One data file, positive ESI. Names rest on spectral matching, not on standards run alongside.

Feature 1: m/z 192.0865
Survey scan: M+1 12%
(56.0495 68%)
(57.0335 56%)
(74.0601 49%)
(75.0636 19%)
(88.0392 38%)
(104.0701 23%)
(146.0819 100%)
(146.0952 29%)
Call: Ion C7H14NO5+, likely [M+H]+ of C7H13NO5; structure open. Likely class: Carboxylic acids and derivatives. (p = 0.92). tR 10.1 min. CE 50.
Possible structures for C7H13NO5 [M+H]+ (probability): CC(NC(C(=O)O)C(C)O)C(=O)O: 21% | CC(CO)NC(CC(=O)O)C(=O)O: 8% | N-lactoylthreonine, CC(O)C(=O)NC(C(=O)O)C(C)O: 7% | other: 64%
Peak assignments: m/z 56.0495 C3H6N+ (loss of C4H8O5) | m/z 57.0335 C3H5O+ (loss of C4H9NO4) | m/z 74.0601 C3H8NO+ (loss of C4H6O4) | m/z 88.0392 C3H6NO2+ (loss of C4H8O3) | m/z 104.0701 C4H10NO2+ (loss of C3H4O3) | m/z 146.0819 C6H12NO3+ (loss of CH2O2)

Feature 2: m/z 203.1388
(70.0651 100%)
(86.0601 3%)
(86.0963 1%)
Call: Composition C9H19N2O3+; not identified further. (p = 0.99). tR 10.1 min. CE 50.
Peak assignments: m/z 70.0651 C4H8N+ (loss of C5H11NO3)

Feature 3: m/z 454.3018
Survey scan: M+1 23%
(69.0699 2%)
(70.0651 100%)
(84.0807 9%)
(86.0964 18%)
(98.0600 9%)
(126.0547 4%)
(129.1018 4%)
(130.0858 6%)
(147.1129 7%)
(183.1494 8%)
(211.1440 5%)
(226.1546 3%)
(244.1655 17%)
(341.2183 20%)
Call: Ion C22H40N5O5+, likely [M+H]+ of C22H39N5O5; structure open. Likely class: Polypeptides. (p = 1.00). tR 10.1 min. CE 50.
Possible structures for C22H39N5O5 [M+H]+ (probability): CCC(C)C(N)C(=O)N1CCCC1C(=O)N1CCCC1C(=O)NC(CCCCN)C(=O)O (in silico): 20% | other: 80%
Peak assignments: m/z 70.0651 C4H8N+ | m/z 84.0807 C5H10N+ | m/z 86.0964 C5H12N+ | m/z 98.0600 C5H8NO+ | m/z 129.1018 C6H13N2O+ | m/z 130.0858 C6H12NO2+ | m/z 147.1129 C6H15N2O2+ | m/z 183.1494 C10H19N2O+ | m/z 211.1440 C11H19N2O2+ | m/z 244.1655 C11H22N3O3+ | m/z 341.2183 C16H29N4O4+ (loss of C6H11NO)

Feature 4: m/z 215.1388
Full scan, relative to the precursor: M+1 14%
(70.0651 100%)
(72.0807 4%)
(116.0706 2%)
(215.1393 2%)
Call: Composition C10H19N2O3+; not identified further. Likely class: Carboxylic acids and derivatives. Possibly formed in the source. (p = 1.00). tR 10.1 min. CE 50.
Peak assignments: m/z 70.0651 C4H8N+ (loss of C6H11NO3) | m/z 72.0807 C4H10N+ (loss of C6H9NO3) | m/z 215.1393 precursor

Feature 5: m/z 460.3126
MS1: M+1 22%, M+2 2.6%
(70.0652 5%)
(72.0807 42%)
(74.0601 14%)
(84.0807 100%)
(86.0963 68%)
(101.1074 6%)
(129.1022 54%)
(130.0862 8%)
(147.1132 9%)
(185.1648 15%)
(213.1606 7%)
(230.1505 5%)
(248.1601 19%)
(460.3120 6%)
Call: Composition C21H42N5O6+; not identified further. Likely class: Polypeptides. (p = 1.00). tR 10.1 min. CE 50.
Peak assignments: m/z 70.0652 C4H8N+ | m/z 72.0807 C4H10N+ | m/z 74.0601 C3H8NO+ | m/z 84.0807 C5H10N+ | m/z 86.0963 C5H12N+ | m/z 101.1074 C5H13N2+ | m/z 129.1022 C6H13N2O+ | m/z 130.0862 C6H12NO2+ | m/z 147.1132 C6H15N2O2+ | m/z 185.1648 C10H21N2O+ | m/z 213.1606 C11H21N2O2+ | m/z 230.1505 C10H20N3O3+ | m/z 248.1601 C10H22N3O4+ | m/z 460.3120 precursor

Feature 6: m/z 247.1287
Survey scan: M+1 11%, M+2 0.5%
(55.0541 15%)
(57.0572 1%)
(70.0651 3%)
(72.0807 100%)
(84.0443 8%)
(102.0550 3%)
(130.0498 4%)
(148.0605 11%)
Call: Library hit: Val-Glu; C10H18N2O5; [M+H]+; CC(C)C(N)C(=O)NC(CCC(=O)O)C(=O)O. Belongs to Organic acids and derivatives / Carboxylic acids and derivatives. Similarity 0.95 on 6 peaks. tR 10.1 min. CE 50.
Peak assignments: m/z 55.0541 C4H7+ (loss of C6H12N2O5) | m/z 72.0807 C4H10N+ valine immonium | m/z 84.0443 C4H6NO+ (loss of C6H13NO4) | m/z 102.0550 C4H8NO2+ (loss of C6H11NO3) | m/z 130.0498 C5H8NO3+ (loss of C5H11NO2) | m/z 148.0605 C5H10NO4+ (loss of C5H9NO)

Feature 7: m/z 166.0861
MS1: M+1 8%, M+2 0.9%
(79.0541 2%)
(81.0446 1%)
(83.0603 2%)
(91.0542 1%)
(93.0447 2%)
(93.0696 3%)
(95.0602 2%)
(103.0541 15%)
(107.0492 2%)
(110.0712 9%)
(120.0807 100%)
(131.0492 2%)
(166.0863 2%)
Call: Ion C9H12NO2+, likely [M+H]+ of C9H11NO2; structure open. Likely class: Carboxylic acids and derivatives. (p = 1.00). tR 10.1 min. CE 50.
Possible structures for C9H11NO2 [M+H]+ (probability): Phenylalanine, NC(Cc1ccccc1)C(=O)O: 37% | other: 63%
Peak assignments: m/z 103.0541 C8H7+ (loss of CH5NO2) | m/z 120.0807 C8H10N+ (loss of CH2O2) | m/z 166.0863 precursor

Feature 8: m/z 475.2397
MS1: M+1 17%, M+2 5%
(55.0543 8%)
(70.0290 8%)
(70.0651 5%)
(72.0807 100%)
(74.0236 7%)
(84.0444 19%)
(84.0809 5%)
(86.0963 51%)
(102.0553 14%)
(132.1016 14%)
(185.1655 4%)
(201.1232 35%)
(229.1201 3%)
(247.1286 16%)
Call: Composition C20H35N4O9+; not identified further. (p = 1.00). tR 10.1 min. CE 50.
Peak assignments: m/z 55.0543 C4H7+ | m/z 70.0290 C3H4NO+ | m/z 70.0651 C4H8N+ | m/z 72.0807 C4H10N+ | m/z 74.0236 C2H4NO2+ | m/z 84.0444 C4H6NO+ | m/z 84.0809 C5H10N+ | m/z 86.0963 C5H12N+ | m/z 102.0553 C4H8NO2+ | m/z 132.1016 C6H14NO2+ | m/z 201.1232 C9H17N2O3+ | m/z 247.1286 C10H19N2O5+

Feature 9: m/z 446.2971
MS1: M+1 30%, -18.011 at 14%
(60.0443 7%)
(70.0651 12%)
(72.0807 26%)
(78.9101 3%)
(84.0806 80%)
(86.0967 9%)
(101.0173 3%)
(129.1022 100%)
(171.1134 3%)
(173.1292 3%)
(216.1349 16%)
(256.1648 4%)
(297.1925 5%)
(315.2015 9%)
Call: Ion C20H40N5O6+, likely [M+H]+ of C20H39N5O6; structure open. (p = 0.99). tR 10.1 min. CE 50.
Peak assignments: m/z 60.0443 C2H6NO+ | m/z 70.0651 C4H8N+ | m/z 72.0807 C4H10N+ | m/z 84.0806 C5H10N+ | m/z 86.0967 C5H12N+ | m/z 129.1022 C6H13N2O+ | m/z 216.1349 C9H18N3O3+ | m/z 256.1648 C12H22N3O3+ (loss of C8H18N2O3) | m/z 297.1925 C14H25N4O3+ (loss of C6H15NO3) | m/z 315.2015 C14H27N4O4+ (loss of C6H13NO2)

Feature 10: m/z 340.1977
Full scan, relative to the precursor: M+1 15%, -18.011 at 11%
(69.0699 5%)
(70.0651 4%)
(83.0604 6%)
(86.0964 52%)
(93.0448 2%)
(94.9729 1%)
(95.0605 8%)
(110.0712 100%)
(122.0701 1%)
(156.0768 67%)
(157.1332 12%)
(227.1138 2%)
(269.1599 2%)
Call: Ion C15H26N5O4+, likely [M+H]+ of C15H25N5O4; structure open. Likely class: Polypeptides. (p = 1.00). tR 10.1 min. CE 50.
Possible structures for C15H25N5O4 [M+H]+ (probability): CCC(C)C(NC(=O)C(C)N)C(=O)NC(Cc1cnc[nH]1)C(=O)O: 46% | CC(C)CC(NC(=O)C(C)N)C(=O)NC(Cc1cnc[nH]1)C(=O)O: 5% | other: 49%
Peak assignments: m/z 69.0699 C5H9+ | m/z 70.0651 C4H8N+ | m/z 83.0604 C4H7N2+ | m/z 86.0964 C5H12N+ | m/z 95.0605 C5H7N2+ | m/z 110.0712 C5H8N3+ | m/z 156.0768 C6H10N3O2+ (loss of C9H16N2O2) | m/z 157.1332 C8H17N2O+ (loss of C7H9N3O3)

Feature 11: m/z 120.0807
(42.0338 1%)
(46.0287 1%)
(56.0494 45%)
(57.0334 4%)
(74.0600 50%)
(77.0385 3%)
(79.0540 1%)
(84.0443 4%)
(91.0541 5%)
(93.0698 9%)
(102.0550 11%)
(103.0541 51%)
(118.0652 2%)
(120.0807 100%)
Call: Composition C8H10N+; not identified further. (p = 1.00). tR 10.1 min. CE 50.
Peak assignments: m/z 56.0494 C3H6N+ (loss of C5H4) | m/z 77.0385 C6H5+ (loss of C2H5N) | m/z 91.0541 C7H7+ (loss of CH3N) | m/z 93.0698 C7H9+ (loss of HCN) | m/z 103.0541 C8H7+ (loss of NH3) | m/z 120.0807 precursor

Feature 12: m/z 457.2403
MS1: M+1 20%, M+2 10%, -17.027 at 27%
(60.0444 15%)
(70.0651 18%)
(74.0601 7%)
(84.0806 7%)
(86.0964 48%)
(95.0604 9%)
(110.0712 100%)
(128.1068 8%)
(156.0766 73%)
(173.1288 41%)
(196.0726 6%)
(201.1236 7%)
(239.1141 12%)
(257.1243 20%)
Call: Ion C19H33N6O7+, likely [M+H]+ of C19H32N6O7; structure open. Likely class: Polypeptides. (p = 1.00). tR 10.1 min. CE 50.
Possible structures for C19H32N6O7 [M+H]+ (probability): CC(C)CC(NC(=O)C(N)CO)C(=O)NC(C(=O)NC(Cc1cnc[nH]1)C(=O)O)C(C)O (in silico): 7% | CCC(C)C(NC(=O)C(N)CO)C(=O)NC(C(=O)NC(Cc1cnc[nH]1)C(=O)O)C(C)O (in silico): 6% | other: 87%
Peak assignments: m/z 60.0444 C2H6NO+ | m/z 70.0651 C4H8N+ | m/z 74.0601 C3H8NO+ | m/z 84.0806 C5H10N+ | m/z 86.0964 C5H12N+ | m/z 95.0604 C5H7N2+ | m/z 110.0712 C5H8N3+ | m/z 128.1068 C7H14NO+ | m/z 156.0766 C6H10N3O2+ | m/z 173.1288 C8H17N2O2+ | m/z 201.1236 C9H17N2O3+ | m/z 239.1141 C10H15N4O3+ | m/z 257.1243 C10H17N4O4+

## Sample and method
MS platform: Thermo Orbitrap Exploris 240
Run type: pooled QC
This injection: material: Bacterial cells
Title: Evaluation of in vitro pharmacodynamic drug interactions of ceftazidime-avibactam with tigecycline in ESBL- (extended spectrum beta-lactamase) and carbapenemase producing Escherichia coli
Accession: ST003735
